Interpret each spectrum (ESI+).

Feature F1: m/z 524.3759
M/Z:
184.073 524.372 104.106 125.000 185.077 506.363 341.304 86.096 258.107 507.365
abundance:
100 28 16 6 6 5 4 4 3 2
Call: Not annotated. Eluted at 7.6 min.

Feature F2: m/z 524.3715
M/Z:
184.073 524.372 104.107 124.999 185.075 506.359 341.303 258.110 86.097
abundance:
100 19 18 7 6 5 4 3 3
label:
[C5H15NO4P+] [C26H55NO7P+ (precursor)] [C5H14NO+] [C2H6O4P+] - [C26H53NO6P+ (H2O lost)] - - -
Call: lysophosphatidylcholine; LPC 18:0; C26H54NO7P; [M+H]+. Eluted at 7.6 min.

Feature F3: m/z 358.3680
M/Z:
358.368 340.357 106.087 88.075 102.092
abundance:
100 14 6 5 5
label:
[C22H48NO2+ (precursor)] [C22H46NO+ (H2O lost)] - - -
Call: The ion is C22H48NO2+. Confidence 1.00. Eluted at 7.7 min.

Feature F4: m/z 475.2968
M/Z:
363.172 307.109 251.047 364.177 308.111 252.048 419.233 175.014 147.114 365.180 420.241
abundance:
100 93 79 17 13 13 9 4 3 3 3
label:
[C20H28O4P+ (C8H16 lost)] [C16H20O4P+ (C12H24 lost)] [C12H12O4P+] - - - [C24H36O4P+ (C4H8 lost)] - - - -
Call: Likely formula C28H43O4P ([M+H]+, ion C28H44O4P+). Class: Organic phosphoric acids and derivatives. Confidence 0.90. Eluted at 8.2 min.
Candidates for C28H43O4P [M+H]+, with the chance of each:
- 30% bis(2,4-ditert-butylphenyl) hydrogen phosphate, CC(C)(C)c1ccc(OP(=O)(O)Oc2ccc(C(C)(C)C)cc2C(C)(C)C)c(C(C)(C)C)c1
- 7% bis(2,6-ditert-butylphenyl) hydrogen phosphate, CC(C)(C)c1cccc(C(C)(C)C)c1OP(=O)(O)Oc1c(C(C)(C)C)cccc1C(C)(C)C
- 4% CC(C)(C)CC(C)(C)c1ccc(OP(=O)(O)Oc2ccc(C(C)(C)CC(C)(C)C)cc2)cc1
- 3% bis(3,5-ditert-butylphenyl) hydrogen phosphate, CC(C)(C)c1cc(OP(=O)(O)Oc2cc(C(C)(C)C)cc(C(C)(C)C)c2)cc(C(C)(C)C)c1
- 56% other

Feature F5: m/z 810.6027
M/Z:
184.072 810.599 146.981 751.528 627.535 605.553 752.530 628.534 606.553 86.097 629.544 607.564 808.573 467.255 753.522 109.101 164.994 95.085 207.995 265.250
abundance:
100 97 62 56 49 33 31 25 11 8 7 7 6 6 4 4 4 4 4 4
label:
- [C44H86NNaO8P+ (precursor)] [C2H5NaO4P+] [C41H77NaO8P+ (C3H9N lost)] - - - - - [C5H12N+] - - - [C23H41NaO6P+] - [C8H13+] - [C7H11+] - -
Call: The ion is C44H86NNaO8P+. Class: Glycerophospholipids. Confidence 0.95. Eluted at 8.9 min.

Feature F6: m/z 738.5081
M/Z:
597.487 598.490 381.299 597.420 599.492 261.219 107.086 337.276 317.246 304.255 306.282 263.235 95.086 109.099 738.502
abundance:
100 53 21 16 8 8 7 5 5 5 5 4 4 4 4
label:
[C39H65O4+ (C2H8NO4P lost)] - [C23H41O4+] - - - - - [C21H33O2+] - - [C18H31O+] [C7H11+] - [C41H73NO8P+ (precursor)]
Call: PE 36:5, C41H72NO8P, [M+H]+; phosphatidylethanolamine by its class-specific fragments. Only the total of carbons and double bonds is known. Eluted at 9.2 min.

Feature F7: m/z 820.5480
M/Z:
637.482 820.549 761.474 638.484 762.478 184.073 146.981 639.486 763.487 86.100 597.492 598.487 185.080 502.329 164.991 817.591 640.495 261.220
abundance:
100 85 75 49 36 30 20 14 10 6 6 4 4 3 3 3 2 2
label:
- [C44H80NNaO9P+ (precursor)] [C41H71NaO9P+ (C3H9N lost)] - - - [C2H5NaO4P+] - [C41H73NaO9P+ (C3H7N lost)] - - - - - - - - -
Call: Likely formula C44H80NO9P ([M+Na]+, ion C44H80NNaO9P+). Class: Glycerophospholipids. Confidence 0.92. Eluted at 9.3 min.

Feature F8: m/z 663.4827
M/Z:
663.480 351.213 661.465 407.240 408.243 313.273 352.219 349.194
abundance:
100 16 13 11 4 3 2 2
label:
[C37H68NaO8+ (precursor)] [C18H32NaO5+] - [C21H36NaO6+] - [C19H37O3+] - -
Call: Likely formula C37H68O8 ([M+Na]+, ion C37H68NaO8+). Confidence 0.95. Eluted at 9.3 min.

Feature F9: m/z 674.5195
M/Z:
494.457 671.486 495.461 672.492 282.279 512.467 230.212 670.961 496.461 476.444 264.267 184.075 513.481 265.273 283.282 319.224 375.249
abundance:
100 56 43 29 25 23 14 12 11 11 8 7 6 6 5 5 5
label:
[C31H60NO3+ (C6H12O6 lost)] - - - [C18H36NO+] [C31H62NO4+ (C6H10O5 lost)] [C13H28NO2+] - - [C31H58NO2+ (C6H14O7 lost)] [C18H34N+] [C12H10NO+] - - - - -
Call: Likely formula C37H71NO9 ([M+H]+, ion C37H72NO9+). Confidence 0.94. Eluted at 9.3 min.

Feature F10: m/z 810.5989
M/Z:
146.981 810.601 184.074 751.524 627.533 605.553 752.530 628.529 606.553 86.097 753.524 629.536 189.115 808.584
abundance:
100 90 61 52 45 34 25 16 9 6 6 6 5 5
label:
[C2H5NaO4P+] [C44H86NNaO8P+ (precursor)] - [C41H77NaO8P+ (C3H9N lost)] - - - [C38H71NNaO4+ (C6H15O4P lost)] - [C5H12N+] - - - -
Call: The ion is C44H86NNaO8P+. Class: Glycerophospholipids. Confidence 0.95. Eluted at 9.4 min.

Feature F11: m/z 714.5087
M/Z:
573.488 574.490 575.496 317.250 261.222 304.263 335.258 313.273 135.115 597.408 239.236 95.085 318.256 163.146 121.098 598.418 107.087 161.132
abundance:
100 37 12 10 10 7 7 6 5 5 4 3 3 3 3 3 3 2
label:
[C37H65O4+ (C2H8NO4P lost)] - - - [C18H29O+] [C20H34NO+] [C21H35O3+] [C19H37O3+] - [C37H58O4P+ (C2H15NO4 lost)] [C16H31O+] - - - - - - -
Call: PE 34:3, C39H72NO8P, [M+H]+; phosphatidylethanolamine by its class-specific fragments. Eluted at 9.5 min.

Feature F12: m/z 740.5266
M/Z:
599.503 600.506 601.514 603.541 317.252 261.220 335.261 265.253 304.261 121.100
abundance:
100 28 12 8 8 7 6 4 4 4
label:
[C39H67O4+ (C2H8NO4P lost)] - - - - [C18H29O+] - [C18H33O+] - -
Call: Lipid: PE 36:4 (C41H74NO8P, [M+H]+). Eluted at 9.6 min.

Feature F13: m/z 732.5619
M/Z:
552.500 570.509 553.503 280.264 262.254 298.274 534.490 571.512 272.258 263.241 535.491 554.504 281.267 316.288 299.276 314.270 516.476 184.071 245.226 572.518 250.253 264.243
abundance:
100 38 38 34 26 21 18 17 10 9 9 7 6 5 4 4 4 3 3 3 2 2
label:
[C34H66NO4+ (C6H12O6 lost)] [C34H68NO5+ (C6H10O5 lost)] - [C18H34NO+] [C18H32N+] [C18H36NO2+] [C34H64NO3+ (C6H14O7 lost)] - [C16H34NO2+] - - - - - - [C18H36NO3+] - - - - - -
Call: Likely formula C40H77NO10 ([M+H]+, ion C40H78NO10+). Class: Sphingolipids. Confidence 0.99. Eluted at 9.6 min.

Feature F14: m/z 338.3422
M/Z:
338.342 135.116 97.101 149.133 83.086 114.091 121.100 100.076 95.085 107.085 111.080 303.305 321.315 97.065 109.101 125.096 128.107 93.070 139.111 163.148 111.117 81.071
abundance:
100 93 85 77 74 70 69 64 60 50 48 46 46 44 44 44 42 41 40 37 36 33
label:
[C22H44NO+ (precursor)] [C10H15+] [C7H13+] [C11H17+ (C11H27NO lost)] [C6H11+] [C6H12NO+] [C9H13+] [C5H10NO+] [C7H11+] [C8H11+] [C7H11O+] [C22H39+ (H2O + NH3 lost)] [C22H41O+ (NH3 lost)] [C6H9O+] [C8H13+] [C8H13O+] [C7H14NO+] [C7H9+] [C9H15O+ (C13H29N lost)] [C12H19+ (C10H25NO lost)] [C8H15+] [C6H9+]
Call: The ion is C22H44NO+. Class: Fatty Acyls. Confidence 1.00. Eluted at 9.7 min.

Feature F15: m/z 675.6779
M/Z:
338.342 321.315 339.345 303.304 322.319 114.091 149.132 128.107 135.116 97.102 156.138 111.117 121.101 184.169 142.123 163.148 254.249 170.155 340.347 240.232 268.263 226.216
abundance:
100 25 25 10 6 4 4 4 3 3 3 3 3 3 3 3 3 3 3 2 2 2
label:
[C22H44NO+] [C22H41O+] - [C22H39+] - - - - - - - - - - - - - - - - - -
Call: The ion is C44H87N2O2+. Class: Fatty Acyls. Confidence 0.99. Eluted at 9.7 min.

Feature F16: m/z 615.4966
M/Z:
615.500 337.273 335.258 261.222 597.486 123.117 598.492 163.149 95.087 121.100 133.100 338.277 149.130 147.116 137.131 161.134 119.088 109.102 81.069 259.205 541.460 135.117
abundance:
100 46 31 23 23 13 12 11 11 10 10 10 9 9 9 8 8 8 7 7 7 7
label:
[C39H67O5+ (precursor)] [C21H37O3+] [C21H35O3+] [C18H29O+] [C39H65O4+ (H2O lost)] [C9H15+] [C39H66O4+•] - - [C9H13+] [C10H13+] - - - - - - [C8H13+] [C6H9+] [C18H27O+] [C36H61O3+ (C3H6O2 lost)] [C10H15+]
Call: Tentative composition C39H67O5+. Eluted at 9.9 min.

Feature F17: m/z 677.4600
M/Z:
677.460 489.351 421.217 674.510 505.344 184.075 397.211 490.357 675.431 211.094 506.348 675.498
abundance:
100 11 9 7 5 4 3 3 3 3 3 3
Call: Unassigned. Eluted at 9.9 min.

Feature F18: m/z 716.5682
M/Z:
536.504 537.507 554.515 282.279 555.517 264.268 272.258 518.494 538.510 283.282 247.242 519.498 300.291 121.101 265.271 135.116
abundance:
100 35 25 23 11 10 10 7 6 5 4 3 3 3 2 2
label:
[C34H66NO3+ (C6H12O6 lost)] - [C34H68NO4+ (C6H10O5 lost)] [C18H36NO+] - [C18H34N+] [C16H34NO2+] [C34H64NO2+ (C6H14O7 lost)] - - - - - - - -
Call: Likely formula C40H77NO9 ([M+H]+, ion C40H78NO9+). Confidence 0.99. Eluted at 10.1 min.

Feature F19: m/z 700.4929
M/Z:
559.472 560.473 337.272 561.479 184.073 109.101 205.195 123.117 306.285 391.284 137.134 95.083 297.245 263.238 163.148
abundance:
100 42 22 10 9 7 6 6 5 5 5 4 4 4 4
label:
[C36H63O4+ (C2H8NO4P lost)] - [C21H37O3+] - [C5H15NO4P+] [C8H13+] [C15H25+] [C9H15+] - [C24H39O4+] - - - [C18H31O+] [C12H19+]
Call: The ion is C38H71NO8P+. Class: Glycerophospholipids. Confidence 1.00. Eluted at 10.6 min.

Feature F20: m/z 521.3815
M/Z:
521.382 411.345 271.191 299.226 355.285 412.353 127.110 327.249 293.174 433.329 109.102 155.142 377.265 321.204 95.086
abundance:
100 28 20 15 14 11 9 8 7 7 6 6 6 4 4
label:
[C29H54NaO6+ (precursor)] - [C15H27O4+] - [C21H39O4+ (C8H15NaO2 lost)] - - [C17H36NaO4+ (C12H18O2 lost)] - - [C8H13+] [C10H19O+] [C21H38NaO4+ (C8H16O2 lost)] [C17H30NaO4+] [C7H11+]
Call: Likely formula C29H54O6 ([M+Na]+, ion C29H54NaO6+). Class: Glycerolipids. Confidence 0.99. Eluted at 10.8 min.

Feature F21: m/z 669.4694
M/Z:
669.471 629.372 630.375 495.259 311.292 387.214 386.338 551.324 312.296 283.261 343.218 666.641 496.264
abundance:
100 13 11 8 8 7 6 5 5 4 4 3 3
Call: Unknown. Eluted at 11.1 min.

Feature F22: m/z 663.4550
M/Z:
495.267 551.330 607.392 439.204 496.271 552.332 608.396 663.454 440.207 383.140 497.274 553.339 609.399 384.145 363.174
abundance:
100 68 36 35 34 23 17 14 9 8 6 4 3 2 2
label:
[C30H40O4P+ (C12H24 lost)] [C34H48O4P+ (C8H16 lost)] [C38H56O4P+ (C4H8 lost)] [C26H32O4P+] - - - [C42H64O4P+ (precursor)] - [C22H24O4P+] - - - - -
Call: Tris(2,4-di-tert-butylphenyl)phosphate, C42H63O4P, [M+H]+, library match (level 2). SMILES CC(C)(C)c1ccc(OP(=O)(Oc2ccc(C(C)(C)C)cc2C(C)(C)C)Oc2ccc(C(C)(C)C)cc2C(C)(C)C)c(C(C)(C)C)c1. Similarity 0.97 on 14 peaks. Eluted at 11.8 min.

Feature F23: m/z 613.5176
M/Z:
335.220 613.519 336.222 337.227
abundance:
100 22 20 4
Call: Unknown. Eluted at 12.1 min.

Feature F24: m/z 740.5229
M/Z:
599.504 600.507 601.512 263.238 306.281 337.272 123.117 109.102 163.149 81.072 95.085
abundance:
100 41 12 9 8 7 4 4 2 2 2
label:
[C39H67O4+ (C2H8NO4P lost)] - - [C18H31O+] - [C21H37O3+] - - - - -
Call: [M+H]+ of PE 36:4, C41H74NO8P (rule-based lipid annotation). Sum composition; the individual chains are not resolved. Eluted at 13.1 min.

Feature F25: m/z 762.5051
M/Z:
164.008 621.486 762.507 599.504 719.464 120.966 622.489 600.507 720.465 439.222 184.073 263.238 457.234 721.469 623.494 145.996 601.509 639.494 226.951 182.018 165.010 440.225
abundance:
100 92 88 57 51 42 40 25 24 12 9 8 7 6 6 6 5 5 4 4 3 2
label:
[C2H8NNaO4P+] - [C41H74NNaO8P+ (precursor)] - [C39H69NaO8P+ (C2H5N lost)] - - - - - - [C18H31O+] - - - - - - - - - -
Call: The ion is C41H74NNaO8P+. Class: Glycerophospholipids. Confidence 0.95. Eluted at 13.2 min.

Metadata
Source given for the study: food metagenome
MS platform: maXis
Run details: extract: ethanol-water (19:1); method: C18 reverse phase UHPLC, maXis Impact HD, ESI positive, LC-MS/MS; material: cicerchia; food source: plant
Project: GFOP - Food - Italy - Italy plate1
